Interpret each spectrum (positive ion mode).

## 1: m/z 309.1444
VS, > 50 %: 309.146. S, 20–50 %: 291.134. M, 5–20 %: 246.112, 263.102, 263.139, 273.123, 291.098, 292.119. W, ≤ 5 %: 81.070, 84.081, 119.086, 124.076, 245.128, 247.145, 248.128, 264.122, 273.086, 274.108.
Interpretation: The ion is C15H21N2O5+. Confidence 0.99. Observed at 152 s.
Annotated peaks: 81.070 = C6H9+; 84.081 = C5H10N+; 119.086 = C9H11+; 124.076 = C7H10NO+; 245.128 = C14H17N2O2+ (CH2O2 + H2O lost); 246.112 = C14H16NO3+ (CH5NO2 lost); 247.145 = C14H19N2O2+ (CH2O3 lost); 248.128 = C14H18NO3+ (CH3NO2 lost); 263.102 = C13H15N2O4+ (C2H6O lost); 263.139 = C14H19N2O3+ (CH2O2 lost); 264.122 = C14H18NO4+ (CH3NO lost); 273.123 = C15H17N2O3+ (2 H2O lost); 274.108 = C15H16NO4+ (H2O + NH3 lost); 291.134 = C15H19N2O4+ (H2O lost); 292.119 = C15H18NO5+ (NH3 lost); 309.146 = C15H21N2O5+ (precursor)

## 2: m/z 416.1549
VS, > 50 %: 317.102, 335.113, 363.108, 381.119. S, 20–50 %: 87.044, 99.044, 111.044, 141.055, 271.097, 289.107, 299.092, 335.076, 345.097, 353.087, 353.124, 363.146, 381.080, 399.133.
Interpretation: C18H26NO10+; most likely C18H22O10 as [M+NH4]+. No structure assigned. Confidence 0.96. Observed at 153 s.
Annotated peaks: 87.044 = C4H7O2+; 99.044 = C5H7O2+; 111.044 = C6H7O2+; 141.055 = C7H9O3+; 271.097 = C16H15O4+; 289.107 = C16H17O5+; 299.092 = C17H15O5+; 317.102 = C17H17O6+ (CH9NO4 lost); 335.076 = C16H15O8+ (C2H11NO2 lost); 335.113 = C17H19O7+ (CH7NO3 lost); 345.097 = C18H17O7+ (H9NO3 lost); 353.087 = C16H17O9+ (C2H9NO lost); 353.124 = C17H21O8+ (CH5NO2 lost); 363.108 = C18H19O8+ (2 H2O + NH3 lost); 381.119 = C18H21O9+ (H2O + NH3 lost)

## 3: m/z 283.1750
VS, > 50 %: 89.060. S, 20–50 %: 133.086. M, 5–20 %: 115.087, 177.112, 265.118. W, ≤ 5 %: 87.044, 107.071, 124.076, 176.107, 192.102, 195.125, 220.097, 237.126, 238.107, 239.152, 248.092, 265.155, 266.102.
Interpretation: Putatively Hexaethylene glycol (C12H26O7, [M+H]+): C(COCCOCCO)OCCOCCOCCO. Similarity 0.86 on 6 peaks. Observed at 155 s.
Annotated peaks: 87.044 = C4H7O2+; 89.060 = C4H9O2+ (piece *CCOCCO); 133.086 = C6H13O3+ (piece *CCOCCOCCO); 177.112 = C8H17O4+ (piece *CCOCCOCCOCCO)

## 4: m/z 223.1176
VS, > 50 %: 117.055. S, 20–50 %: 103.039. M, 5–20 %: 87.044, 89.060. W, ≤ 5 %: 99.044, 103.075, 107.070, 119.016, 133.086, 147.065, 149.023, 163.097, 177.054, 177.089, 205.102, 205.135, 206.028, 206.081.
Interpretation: C9H19O6+; most likely C9H18O6 as [M+H]+. No structure assigned. Confidence 0.99. Observed at 158 s.
Annotated peaks: 87.044 = C4H7O2+; 89.060 = C4H9O2+; 103.039 = C4H7O3+; 117.055 = C5H9O3+; 133.086 = C6H13O3+ (C3H6O3 lost)

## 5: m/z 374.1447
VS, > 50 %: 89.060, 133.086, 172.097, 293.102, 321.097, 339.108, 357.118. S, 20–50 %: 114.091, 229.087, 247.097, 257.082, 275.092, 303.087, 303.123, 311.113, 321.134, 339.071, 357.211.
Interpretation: The ion is C16H24NO9+. Confidence 0.99. Observed at 159 s.
Annotated peaks: 89.060 = C4H9O2+; 133.086 = C6H13O3+; 172.097 = C8H14NO3+; 229.087 = C14H13O3+; 247.097 = C14H15O4+; 257.082 = C15H13O4+; 275.092 = C15H15O5+ (CH9NO4 lost); 293.102 = C15H17O6+ (CH7NO3 lost); 303.087 = C16H15O6+ (H9NO3 lost); 311.113 = C15H19O7+ (CH5NO2 lost); 321.097 = C16H17O7+ (2 H2O + NH3 lost); 339.108 = C16H19O8+ (H2O + NH3 lost); 357.118 = C16H21O9+ (NH3 lost)

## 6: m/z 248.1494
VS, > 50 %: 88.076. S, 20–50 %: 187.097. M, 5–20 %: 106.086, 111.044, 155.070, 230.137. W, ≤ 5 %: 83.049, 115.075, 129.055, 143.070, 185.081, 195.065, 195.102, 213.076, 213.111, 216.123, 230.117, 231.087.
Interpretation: C11H22NO5+; most likely C11H21NO5 as [M+H]+. No structure assigned. Confidence 0.96. Observed at 160 s.
Possible structures for C11H21NO5 [M+H]+ (probability): 7-[bis(2-hydroxyethyl)amino]-7-oxoheptanoic acid, O=C(O)CCCCCC(=O)N(CCO)CCO (0.08); O=C(O)CCCCCC(=O)OCCNCCO (in silico) (0.06); something else (0.86)
Annotated peaks: 88.076 = C4H10NO+; 106.086 = C4H12NO2+; 111.044 = C6H7O2+; 115.075 = C6H11O2+; 155.070 = C8H11O3+ (C3H11NO2 lost); 187.097 = C9H15O4+ (C2H7NO lost)

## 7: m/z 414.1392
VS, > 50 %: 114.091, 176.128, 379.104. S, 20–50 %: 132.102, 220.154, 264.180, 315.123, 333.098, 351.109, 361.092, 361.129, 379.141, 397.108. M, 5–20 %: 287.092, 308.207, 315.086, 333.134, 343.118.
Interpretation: The ion is C18H24NO10+. Confidence 1.00. Observed at 162 s.
Annotated peaks: 176.128 = C8H18NO3+; 287.092 = C16H15O5+; 315.086 = C17H15O6+ (CH9NO4 lost); 333.098 = C17H17O7+ (CH7NO3 lost); 351.109 = C17H19O8+ (CH5NO2 lost); 361.092 = C18H17O8+ (2 H2O + NH3 lost); 379.104 = C18H19O9+ (H2O + NH3 lost)

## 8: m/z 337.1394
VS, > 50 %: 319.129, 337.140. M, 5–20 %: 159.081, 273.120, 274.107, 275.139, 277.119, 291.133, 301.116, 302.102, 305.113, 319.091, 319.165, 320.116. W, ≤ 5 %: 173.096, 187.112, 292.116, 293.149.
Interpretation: C16H21N2O6+; most likely C16H20N2O6 as [M+H]+. No structure assigned. Confidence 0.76. Observed at 162 s.
Annotated peaks: 159.081 = C11H11O+; 173.096 = C12H13O+; 187.112 = C13H15O+; 273.120 = C12H19NO6+•; 274.107 = C15H16NO4+ (CH5NO2 lost); 275.139 = C15H19N2O3+ (CH2O3 lost); 277.119 = C14H17N2O4+ (C2H4O2 lost); 291.133 = C15H19N2O4+ (CH2O2 lost); 293.149 = C15H21N2O4+ (CO2 lost); 302.102 = C16H16NO5+ (H2O + NH3 lost); 305.113 = C15H17N2O5+ (CH4O lost); 319.129 = C16H19N2O5+ (H2O lost); 337.140 = C16H21N2O6+ (precursor)

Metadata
Source given for the study: environmental samples
Acquired on: Q Exactive
Study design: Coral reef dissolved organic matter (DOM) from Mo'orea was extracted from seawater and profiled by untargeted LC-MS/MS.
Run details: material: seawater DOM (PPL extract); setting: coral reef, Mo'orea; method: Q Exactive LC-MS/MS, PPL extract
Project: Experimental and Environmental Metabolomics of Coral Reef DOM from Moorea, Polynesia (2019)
